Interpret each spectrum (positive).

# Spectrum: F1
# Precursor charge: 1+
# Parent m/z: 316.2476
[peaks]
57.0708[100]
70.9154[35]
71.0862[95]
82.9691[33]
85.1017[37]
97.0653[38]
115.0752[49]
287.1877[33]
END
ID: Composition C17H34NO4+; not identified further. Confidence 0.95. RT 708 s. CE 30.
Assigned peaks: 115.0752 C6H11O2+; 97.0653 C6H9O+; 85.1017 C6H13+; 71.0862 C5H11+; 57.0708 C4H9+

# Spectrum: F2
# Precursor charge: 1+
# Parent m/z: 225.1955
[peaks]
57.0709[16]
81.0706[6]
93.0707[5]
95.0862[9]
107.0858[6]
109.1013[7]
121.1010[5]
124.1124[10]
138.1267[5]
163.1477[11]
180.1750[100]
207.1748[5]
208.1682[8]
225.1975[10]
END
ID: Composition C13H25N2O+; not identified further. Confidence 0.99. RT 761 s. CE 30.
Assigned peaks: 225.1975 C13H25N2O+ (precursor); 180.1750 C12H22N+ (loss of CH3NO); 124.1124 C8H14N+; 121.1010 C9H13+; 109.1013 C8H13+; 107.0858 C8H11+; 95.0862 C7H11+; 93.0707 C7H9+; 81.0706 C6H9+; 57.0709 C4H9+

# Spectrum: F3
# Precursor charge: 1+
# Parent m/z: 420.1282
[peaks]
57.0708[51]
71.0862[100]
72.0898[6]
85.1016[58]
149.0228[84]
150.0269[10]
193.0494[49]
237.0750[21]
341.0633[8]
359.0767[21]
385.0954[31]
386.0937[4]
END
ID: Likely formula C20H18O9 ([M+NH4]+, ion C20H22NO9+). Confidence 0.97. RT 745 s. CE 30.
Chance of each structure for C20H18O9 [M+NH4]+: O=C(O)c1ccc(C(=O)OCCOC(=O)c2ccc(C(=O)OCCO)cc2)cc1: 0.15; not listed: 0.85
Assigned peaks: 359.0767 C18H15O8+ (loss of C2H7NO); 193.0494 C10H9O4+; 85.1016 C6H13+; 71.0862 C5H11+; 57.0708 C4H9+

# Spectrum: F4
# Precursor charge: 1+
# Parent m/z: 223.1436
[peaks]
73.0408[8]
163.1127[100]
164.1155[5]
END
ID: Composition C12H19N2O2+; not identified further. Likely class: Benzene and substituted derivatives. Confidence 0.98. RT 685 s. CE 30.
Assigned peaks: 163.1127 C11H15O+ (loss of CH4N2O); 73.0408 C2H5N2O+

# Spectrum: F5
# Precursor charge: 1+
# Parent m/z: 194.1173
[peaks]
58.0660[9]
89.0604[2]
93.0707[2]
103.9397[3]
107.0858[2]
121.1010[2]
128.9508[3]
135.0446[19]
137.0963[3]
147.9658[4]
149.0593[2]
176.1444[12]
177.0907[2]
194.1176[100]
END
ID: Composition C11H16NO2+; not identified further. Confidence 0.96. RT 707 s. CE 30.
Chance of each structure for C11H15NO2 [M+H]+: 1,3-Benzodioxolylbutanamine, CCC(N)Cc1ccc2c(c1)OCO2: 0.07; CC(N)CCc1ccc2cc1OCO2: 0.06; not listed: 0.87
Assigned peaks: 194.1176 C11H16NO2+ (precursor); 177.0907 C11H13O2+ (loss of NH3); 149.0593 C9H9O2+ (loss of C2H7N); 137.0963 C9H13O+ (loss of C2H3NO); 135.0446 C8H7O2+ (loss of C3H9N); 121.1010 C9H13+ (loss of C2H3NO2); 107.0858 C8H11+ (loss of C3H5NO2); 93.0707 C7H9+; 58.0660 C3H8N+

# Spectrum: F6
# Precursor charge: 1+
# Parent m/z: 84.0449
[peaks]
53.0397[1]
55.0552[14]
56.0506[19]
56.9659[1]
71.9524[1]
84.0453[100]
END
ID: Not annotated. RT 749 s. CE 30.

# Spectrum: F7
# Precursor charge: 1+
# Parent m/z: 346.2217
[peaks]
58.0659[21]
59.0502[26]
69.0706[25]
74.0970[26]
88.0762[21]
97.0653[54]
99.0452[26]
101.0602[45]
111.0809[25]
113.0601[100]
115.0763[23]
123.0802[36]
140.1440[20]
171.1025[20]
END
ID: Composition C17H32NO6+; not identified further. Confidence 0.95. RT 717 s. CE 30.
Assigned peaks: 171.1025 C9H15O3+; 123.0802 C8H11O+; 115.0763 C6H11O2+; 113.0601 C6H9O2+; 111.0809 C7H11O+; 101.0602 C5H9O2+; 99.0452 C5H7O2+; 97.0653 C6H9O+; 69.0706 C5H9+; 59.0502 C3H7O+

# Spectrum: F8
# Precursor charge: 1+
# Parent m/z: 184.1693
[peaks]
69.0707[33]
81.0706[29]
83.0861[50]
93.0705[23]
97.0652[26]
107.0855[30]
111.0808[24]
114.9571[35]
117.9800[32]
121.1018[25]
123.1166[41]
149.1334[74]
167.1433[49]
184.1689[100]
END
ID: Composition C11H22NO+; not identified further. Confidence 0.99. RT 713 s. CE 30.
Assigned peaks: 184.1689 C11H22NO+ (precursor); 167.1433 C11H19O+ (loss of NH3); 149.1334 C11H17+ (loss of H2O + NH3); 123.1166 C9H15+ (loss of C2H7NO); 121.1018 C9H13+ (loss of C2H9NO); 111.0808 C7H11O+ (loss of C4H11N); 107.0855 C8H11+ (loss of C3H11NO); 97.0652 C6H9O+ (loss of C5H13N); 93.0705 C7H9+ (loss of C4H13NO); 83.0861 C6H11+; 81.0706 C6H9+; 69.0707 C5H9+

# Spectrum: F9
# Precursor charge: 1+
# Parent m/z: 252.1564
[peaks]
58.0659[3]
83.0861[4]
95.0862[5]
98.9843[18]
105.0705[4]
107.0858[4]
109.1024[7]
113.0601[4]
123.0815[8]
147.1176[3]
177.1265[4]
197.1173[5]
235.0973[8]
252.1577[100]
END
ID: Composition C12H23NNaO3+; not identified further. This ion alone may not settle the call. Confidence 0.97. RT 714 s. CE 30.
Assigned peaks: 252.1577 C12H23NNaO3+ (precursor); 197.1173 C11H17O3+ (loss of CH6NNa); 177.1265 C10H18NaO+ (loss of C2H5NO2); 147.1176 C11H15+; 123.0815 C8H11O+; 113.0601 C6H9O2+; 109.1024 C8H13+; 107.0858 C8H11+; 105.0705 C8H9+; 95.0862 C7H11+; 83.0861 C6H11+; 58.0659 C3H8N+

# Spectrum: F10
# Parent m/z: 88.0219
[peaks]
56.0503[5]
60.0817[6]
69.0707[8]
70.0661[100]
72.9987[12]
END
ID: Unknown. RT 762 s. CE 30.

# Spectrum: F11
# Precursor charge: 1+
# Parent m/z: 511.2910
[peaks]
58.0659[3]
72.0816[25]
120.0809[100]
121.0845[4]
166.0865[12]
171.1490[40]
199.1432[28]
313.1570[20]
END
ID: Likely formula C28H38N4O5 ([M+H]+, ion C28H39N4O5+). Likely class: Polypeptides. Confidence 0.96. RT 631 s. CE 30.
Chance of each structure for C28H38N4O5 [M+H]+: CC(C)C(N)C(=O)NC(C(=O)NC(Cc1ccccc1)C(=O)NC(Cc1ccccc1)C(=O)O)C(C)C (in silico): 0.20; Bilaid A, CC(C)C(NC(=O)C(N)Cc1ccccc1)C(=O)NC(C(=O)NC(Cc1ccccc1)C(=O)O)C(C)C: 0.06; not listed: 0.74
Assigned peaks: 171.1490 C9H19N2O+; 166.0865 C9H12NO2+; 120.0809 C8H10N+; 72.0816 C4H10N+

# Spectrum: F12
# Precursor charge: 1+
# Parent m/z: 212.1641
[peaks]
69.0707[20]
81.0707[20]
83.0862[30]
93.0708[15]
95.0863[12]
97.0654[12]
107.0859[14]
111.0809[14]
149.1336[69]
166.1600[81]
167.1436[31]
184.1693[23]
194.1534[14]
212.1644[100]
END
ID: Composition C12H22NO2+; not identified further. Confidence 1.00. RT 712 s. CE 30.
Chance of each structure: azacyclotridecane-2,13-dione, O=C1CCCCCCCCCCC(=O)N1 as [M+H]+: 0.16; 12-amino-12-oxododecanoic acid, NC(=O)CCCCCCCCCCC(=O)O as [M+H-H2O]+ (in silico): 0.09; not listed: 0.75
Assigned peaks: 212.1644 C12H22NO2+ (precursor); 167.1436 C11H19O+ (loss of CH3NO); 166.1600 C11H20N+ (loss of CH2O2); 149.1336 C11H17+ (loss of CH5NO2); 111.0809 C7H11O+; 107.0859 C8H11+; 97.0654 C6H9O+; 95.0863 C7H11+; 93.0708 C7H9+; 83.0862 C6H11+; 81.0707 C6H9+; 69.0707 C5H9+

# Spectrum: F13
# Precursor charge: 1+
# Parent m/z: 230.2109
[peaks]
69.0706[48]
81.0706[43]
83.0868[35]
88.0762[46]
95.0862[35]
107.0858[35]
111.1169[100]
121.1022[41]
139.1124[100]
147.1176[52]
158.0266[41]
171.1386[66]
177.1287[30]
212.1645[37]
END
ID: Composition C13H28NO2+; not identified further. Confidence 0.96. RT 665 s. CE 30.
Assigned peaks: 171.1386 C10H19O2+ (loss of C3H9N); 121.1022 C9H13+; 111.1169 C8H15+; 107.0858 C8H11+; 95.0862 C7H11+; 83.0868 C6H11+; 81.0706 C6H9+; 69.0706 C5H9+

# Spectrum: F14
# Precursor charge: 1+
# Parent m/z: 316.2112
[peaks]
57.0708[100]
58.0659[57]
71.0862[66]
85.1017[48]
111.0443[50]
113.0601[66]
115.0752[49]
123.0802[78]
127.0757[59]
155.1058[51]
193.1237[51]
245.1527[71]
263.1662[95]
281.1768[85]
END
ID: Composition C16H30NO5+; not identified further. Confidence 0.93. RT 646 s. CE 30.
Assigned peaks: 281.1768 C16H25O4+ (loss of H2O + NH3); 127.0757 C7H11O2+; 123.0802 C8H11O+; 115.0752 C6H11O2+; 113.0601 C6H9O2+; 111.0443 C6H7O2+; 85.1017 C6H13+; 71.0862 C5H11+; 57.0708 C4H9+

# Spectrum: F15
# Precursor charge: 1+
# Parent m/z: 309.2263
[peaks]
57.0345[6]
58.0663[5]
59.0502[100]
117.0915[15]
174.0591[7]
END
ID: Likely formula C15H32O6 ([M+H]+, ion C15H33O6+). Likely class: Organooxygen compounds. Confidence 0.98. RT 658 s. CE 30.
Chance of each structure for C15H32O6 [M+H]+: PPG (5), CC(O)COC(C)COC(C)COC(C)COC(C)CO: 0.28; CC(O)COCC(C)OC(C)COCC(C)OC(C)CO: 0.08; CC(O)COC(C)COCC(C)OCC(C)OCC(C)O: 0.04; OCCCOCCCOCCCOCCCOCCCO: 0.03; not listed: 0.57
Assigned peaks: 117.0915 C6H13O2+; 59.0502 C3H7O+; 57.0345 C3H5O+

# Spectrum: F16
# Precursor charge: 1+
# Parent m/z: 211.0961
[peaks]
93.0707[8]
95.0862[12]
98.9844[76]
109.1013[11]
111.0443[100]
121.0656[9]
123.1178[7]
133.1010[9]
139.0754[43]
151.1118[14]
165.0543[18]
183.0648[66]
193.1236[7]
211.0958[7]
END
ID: Likely formula C11H14O4 ([M+H]+, ion C11H15O4+). Likely class: Benzene and substituted derivatives. Confidence 0.99. RT 706 s. CE 30.
Assigned peaks: 211.0958 C11H15O4+ (precursor); 165.0543 C9H9O3+ (loss of C2H6O); 139.0754 C8H11O2+ (loss of C3H4O2); 133.1010 C10H13+ (loss of CH2O4); 123.1178 C9H15+ (loss of C2O4); 121.0656 C8H9O+ (loss of C3H6O3); 111.0443 C6H7O2+; 109.1013 C8H13+; 95.0862 C7H11+; 93.0707 C7H9+

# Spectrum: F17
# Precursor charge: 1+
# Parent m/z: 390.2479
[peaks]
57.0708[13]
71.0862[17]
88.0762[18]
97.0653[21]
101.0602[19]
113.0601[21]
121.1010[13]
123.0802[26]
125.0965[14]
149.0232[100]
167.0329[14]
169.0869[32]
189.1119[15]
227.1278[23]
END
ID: Composition C19H36NO7+; not identified further. Confidence 0.96. RT 684 s. CE 30.
Assigned peaks: 227.1278 C12H19O4+; 189.1119 C9H17O4+; 169.0869 C9H13O3+; 149.0232 C8H5O3+; 125.0965 C8H13O+; 123.0802 C8H11O+; 121.1010 C9H13+; 113.0601 C6H9O2+; 101.0602 C5H9O2+; 97.0653 C6H9O+; 71.0862 C5H11+; 57.0708 C4H9+

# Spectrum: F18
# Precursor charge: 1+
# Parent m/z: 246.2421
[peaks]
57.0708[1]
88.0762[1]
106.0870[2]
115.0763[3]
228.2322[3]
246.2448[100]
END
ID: Composition C14H32NO2+; not identified further. Likely class: Fatty Acyls. Confidence 1.00. RT 716 s. CE 30.
Assigned peaks: 246.2448 C14H32NO2+ (precursor); 228.2322 C14H30NO+ (loss of H2O); 115.0763 C6H11O2+; 57.0708 C4H9+

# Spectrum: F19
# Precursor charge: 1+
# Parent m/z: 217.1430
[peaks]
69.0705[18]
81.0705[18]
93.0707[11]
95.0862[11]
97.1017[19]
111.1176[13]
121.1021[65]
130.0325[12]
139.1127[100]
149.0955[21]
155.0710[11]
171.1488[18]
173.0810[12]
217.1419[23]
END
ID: Formula C11H20O4, ion [M+H]+. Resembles 10-Methoxy-10-oxodecanoic acid (COC(=O)CCCCCCCCC(=O)O) but not peak for peak; possibly an isomer. Shorthand FA 10:1;O2 methyl ester. Compound class: Organic acids and derivatives > Hydroxy acids and derivatives. RT 675 s. CE 30.
Assigned peaks: 217.1419 C11H21O4+ (precursor); 139.1127 C9H15O+ (loss of C2H6O3); 121.1021 C9H13+ (loss of C2H8O4); 111.1176 C8H15+; 97.1017 C7H13+; 95.0862 C7H11+; 93.0707 C7H9+; 81.0705 C6H9+; 69.0705 C5H9+

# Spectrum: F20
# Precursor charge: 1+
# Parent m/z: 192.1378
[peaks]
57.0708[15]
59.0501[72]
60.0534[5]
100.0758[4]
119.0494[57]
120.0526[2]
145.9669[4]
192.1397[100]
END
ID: Composition C12H18NO+; not identified further. Likely class: Benzene and substituted derivatives. Confidence 1.00. RT 735 s. CE 30.
Assigned peaks: 192.1397 C12H18NO+ (precursor); 119.0494 C8H7O+ (loss of C4H11N); 100.0758 C5H10NO+ (loss of C7H8); 59.0501 C3H7O+; 57.0708 C4H9+

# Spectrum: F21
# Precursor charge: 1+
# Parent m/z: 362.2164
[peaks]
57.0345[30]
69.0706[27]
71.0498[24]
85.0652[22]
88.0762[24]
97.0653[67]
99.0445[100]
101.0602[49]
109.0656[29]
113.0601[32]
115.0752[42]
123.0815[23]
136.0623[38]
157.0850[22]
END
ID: Composition C17H32NO7+; not identified further. Confidence 0.96. RT 764 s. CE 30.
Assigned peaks: 123.0815 C8H11O+; 115.0752 C6H11O2+; 113.0601 C6H9O2+; 109.0656 C7H9O+; 101.0602 C5H9O2+; 99.0445 C5H7O2+; 97.0653 C6H9O+; 85.0652 C5H9O+; 71.0498 C4H7O+; 69.0706 C5H9+; 57.0345 C3H5O+

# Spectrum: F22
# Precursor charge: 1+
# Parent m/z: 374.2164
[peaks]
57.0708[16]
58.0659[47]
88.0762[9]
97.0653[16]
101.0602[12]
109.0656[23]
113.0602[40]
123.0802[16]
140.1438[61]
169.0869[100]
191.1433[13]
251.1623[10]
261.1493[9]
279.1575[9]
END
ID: Composition C18H32NO7+; not identified further. Confidence 0.98. RT 616 s. CE 30.
Assigned peaks: 261.1493 C16H21O3+; 191.1433 C13H19O+; 169.0869 C9H13O3+; 123.0802 C8H11O+; 113.0602 C6H9O2+; 109.0656 C7H9O+; 101.0602 C5H9O2+; 97.0653 C6H9O+; 57.0708 C4H9+

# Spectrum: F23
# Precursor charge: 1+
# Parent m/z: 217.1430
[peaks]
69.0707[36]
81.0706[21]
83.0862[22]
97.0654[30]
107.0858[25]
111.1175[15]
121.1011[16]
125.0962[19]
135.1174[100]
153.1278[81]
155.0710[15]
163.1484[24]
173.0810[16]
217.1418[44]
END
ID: Composition C11H21O4+; not identified further. Confidence 1.00. RT 740 s. CE 30.
Assigned peaks: 217.1418 C11H21O4+ (precursor); 173.0810 C8H13O4+ (loss of C3H8); 155.0710 C8H11O3+ (loss of C3H10O); 153.1278 C10H17O+ (loss of CH2O2 + H2O); 135.1174 C10H15+ (loss of CH6O4); 125.0962 C8H13O+ (loss of C3H8O3); 121.1011 C9H13+ (loss of C2H8O4); 111.1175 C8H15+; 107.0858 C8H11+; 97.0654 C6H9O+; 83.0862 C6H11+; 81.0706 C6H9+; 69.0707 C5H9+

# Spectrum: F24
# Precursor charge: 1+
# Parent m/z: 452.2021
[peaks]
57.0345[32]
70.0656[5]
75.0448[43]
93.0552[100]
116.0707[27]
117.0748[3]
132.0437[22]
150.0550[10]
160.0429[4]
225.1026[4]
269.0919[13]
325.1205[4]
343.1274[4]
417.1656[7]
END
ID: Likely formula C21H26N2O8 ([M+NH4]+, ion C21H30N3O8+). Likely class: Benzene and substituted derivatives. Confidence 0.93. RT 612 s. CE 30.
Chance of each structure for C21H26N2O8 [M+NH4]+: O=C(Nc1ccc(Cc2ccc(NC(=O)OCC(O)CO)cc2)cc1)OCC(O)CO (in silico): 0.21; O=C(Nc1ccc(Cc2ccc(NC(=O)OC(CO)CO)cc2)cc1)OC(CO)CO: 0.06; not listed: 0.73
Assigned peaks: 325.1205 C18H17N2O4+; 150.0550 C8H8NO2+; 116.0707 C5H10NO2+; 93.0552 C3H9O3+; 75.0448 C3H7O2+; 70.0656 C4H8N+; 57.0345 C3H5O+

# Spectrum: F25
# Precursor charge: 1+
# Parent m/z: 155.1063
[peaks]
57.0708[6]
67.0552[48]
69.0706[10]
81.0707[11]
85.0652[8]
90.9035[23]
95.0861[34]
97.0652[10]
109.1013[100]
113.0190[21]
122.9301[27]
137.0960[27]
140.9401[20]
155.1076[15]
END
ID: Likely formula C9H14O2 ([M+H]+, ion C9H15O2+). Confidence 0.98. RT 697 s. CE 30.
Assigned peaks: 155.1076 C9H15O2+ (precursor); 137.0960 C9H13O+ (loss of H2O); 109.1013 C8H13+ (loss of CH2O2); 97.0652 C6H9O+ (loss of C3H6O); 95.0861 C7H11+ (loss of C2H4O2); 85.0652 C5H9O+ (loss of C4H6O); 81.0707 C6H9+ (loss of C3H6O2); 69.0706 C5H9+ (loss of C4H6O2); 67.0552 C5H7+ (loss of C4H8O2); 57.0708 C4H9+ (loss of C5H6O2)

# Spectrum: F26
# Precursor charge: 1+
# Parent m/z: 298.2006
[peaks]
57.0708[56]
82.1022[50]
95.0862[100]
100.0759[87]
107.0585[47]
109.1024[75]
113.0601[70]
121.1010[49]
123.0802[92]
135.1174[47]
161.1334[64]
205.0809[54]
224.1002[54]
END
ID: Composition C16H28NO4+; not identified further. Confidence 0.99. RT 754 s. CE 30.
Assigned peaks: 161.1334 C12H17+; 135.1174 C10H15+; 123.0802 C8H11O+; 121.1010 C9H13+; 113.0601 C6H9O2+; 109.1024 C8H13+; 100.0759 C5H10NO+; 95.0862 C7H11+; 57.0708 C4H9+

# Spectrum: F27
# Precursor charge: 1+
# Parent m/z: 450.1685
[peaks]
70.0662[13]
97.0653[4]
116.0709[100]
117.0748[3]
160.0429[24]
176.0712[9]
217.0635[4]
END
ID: Composition C21H28N3O6S+; not identified further. Likely class: Carboxylic acids and derivatives. Confidence 0.98. RT 612 s. CE 30.
Assigned peaks: 176.0712 C10H10NO2+; 160.0429 C6H10NO2S+; 116.0709 C5H10NO2+; 70.0662 C4H8N+

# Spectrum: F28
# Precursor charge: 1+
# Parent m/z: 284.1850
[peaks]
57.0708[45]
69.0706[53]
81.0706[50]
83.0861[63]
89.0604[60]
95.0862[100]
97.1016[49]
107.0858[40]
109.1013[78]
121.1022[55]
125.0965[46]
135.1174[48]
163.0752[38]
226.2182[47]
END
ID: Likely formula C15H22O4 ([M+NH4]+, ion C15H26NO4+). Confidence 0.94. RT 718 s. CE 30.
Assigned peaks: 135.1174 C10H15+; 125.0965 C8H13O+; 121.1022 C9H13+; 109.1013 C8H13+; 107.0858 C8H11+; 97.1016 C7H13+; 95.0862 C7H11+; 83.0861 C6H11+; 81.0706 C6H9+; 69.0706 C5H9+; 57.0708 C4H9+

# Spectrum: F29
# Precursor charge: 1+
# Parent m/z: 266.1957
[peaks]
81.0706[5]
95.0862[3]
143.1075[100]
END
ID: Likely formula C12H24O5 ([M+NH4]+, ion C12H28NO5+). Likely class: Fatty Acyls. Confidence 1.00. RT 709 s. CE 30.
Chance of each structure for C12H24O5 [M+NH4]+: 2-[2-(2-hydroxyethoxy)ethoxy]ethyl hexanoate, CCCCCC(=O)OCCOCCOCCO: 0.45; not listed: 0.55
Assigned peaks: 143.1075 C8H15O2+; 81.0706 C6H9+

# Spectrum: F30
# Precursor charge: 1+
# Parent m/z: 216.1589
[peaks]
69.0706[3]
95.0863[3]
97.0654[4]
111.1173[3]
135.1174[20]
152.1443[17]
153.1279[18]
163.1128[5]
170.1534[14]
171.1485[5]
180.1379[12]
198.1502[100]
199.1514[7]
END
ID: Likely formula C11H21NO3 ([M+H]+, ion C11H22NO3+). Confidence 0.98. RT 645 s. CE 30.
Chance of each structure for C11H21NO3 [M+H]+: 11-amino-11-oxoundecanoic acid, NC(=O)CCCCCCCCCC(=O)O (in silico): 0.19; 11-amino-2-oxoundecanoic acid, NCCCCCCCCCC(=O)C(=O)O: 0.03; not listed: 0.78
Assigned peaks: 198.1502 C11H20NO2+ (loss of H2O); 163.1128 C11H15O+ (loss of 2 H2O + NH3); 153.1279 C10H17O+ (loss of CH5NO2); 152.1443 C10H18N+ (loss of CH2O2 + H2O); 135.1174 C10H15+ (loss of CH7NO3); 97.0654 C6H9O+

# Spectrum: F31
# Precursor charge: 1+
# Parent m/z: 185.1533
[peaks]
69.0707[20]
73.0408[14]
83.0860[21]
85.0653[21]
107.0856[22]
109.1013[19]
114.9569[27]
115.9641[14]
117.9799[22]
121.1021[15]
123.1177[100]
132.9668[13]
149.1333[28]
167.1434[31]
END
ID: Composition C11H21O2+; not identified further. Confidence 1.00. RT 665 s. CE 30.
Assigned peaks: 167.1434 C11H19O+ (loss of H2O); 149.1333 C11H17+ (loss of 2 H2O); 123.1177 C9H15+ (loss of C2H6O2); 121.1021 C9H13+ (loss of C2H8O2); 109.1013 C8H13+ (loss of C3H8O2); 107.0856 C8H11+ (loss of C3H10O2); 85.0653 C5H9O+; 83.0860 C6H11+; 69.0707 C5H9+

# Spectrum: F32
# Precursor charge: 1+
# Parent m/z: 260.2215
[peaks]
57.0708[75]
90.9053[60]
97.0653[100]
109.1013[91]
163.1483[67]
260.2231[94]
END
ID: Composition C14H30NO3+; not identified further. Confidence 0.92. RT 748 s. CE 30.
Assigned peaks: 260.2231 C14H30NO3+ (precursor); 163.1483 C12H19+ (loss of C2H11NO3); 109.1013 C8H13+; 97.0653 C6H9O+; 57.0708 C4H9+

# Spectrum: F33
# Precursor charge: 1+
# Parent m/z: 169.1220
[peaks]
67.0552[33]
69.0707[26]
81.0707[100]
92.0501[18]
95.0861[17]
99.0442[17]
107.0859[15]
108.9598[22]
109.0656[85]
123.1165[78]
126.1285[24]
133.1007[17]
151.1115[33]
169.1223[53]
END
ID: Composition C10H17O2+; not identified further. Confidence 1.00. RT 743 s. CE 30.
Assigned peaks: 169.1223 C10H17O2+ (precursor); 151.1115 C10H15O+ (loss of H2O); 133.1007 C10H13+ (loss of 2 H2O); 123.1165 C9H15+ (loss of CH2O2); 109.0656 C7H9O+ (loss of C3H8O); 107.0859 C8H11+ (loss of C2H6O2); 99.0442 C5H7O2+ (loss of C5H10); 95.0861 C7H11+ (loss of C3H6O2); 81.0707 C6H9+ (loss of C4H8O2); 69.0707 C5H9+; 67.0552 C5H7+

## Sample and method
Sample origin: Homo sapiens
Mass spectrometer: Agilent 6545 QTOF
This injection: material: breast cancer cells; genotype: KDM2B knockdown (shKDM2B); extract: 80% methanol; strain: MDA-MB-231; chromatography: Reversed phase; Agilent InfityLab Poroshell 120 SB-C18 (100 x 2.1mm, 2.7um)
Data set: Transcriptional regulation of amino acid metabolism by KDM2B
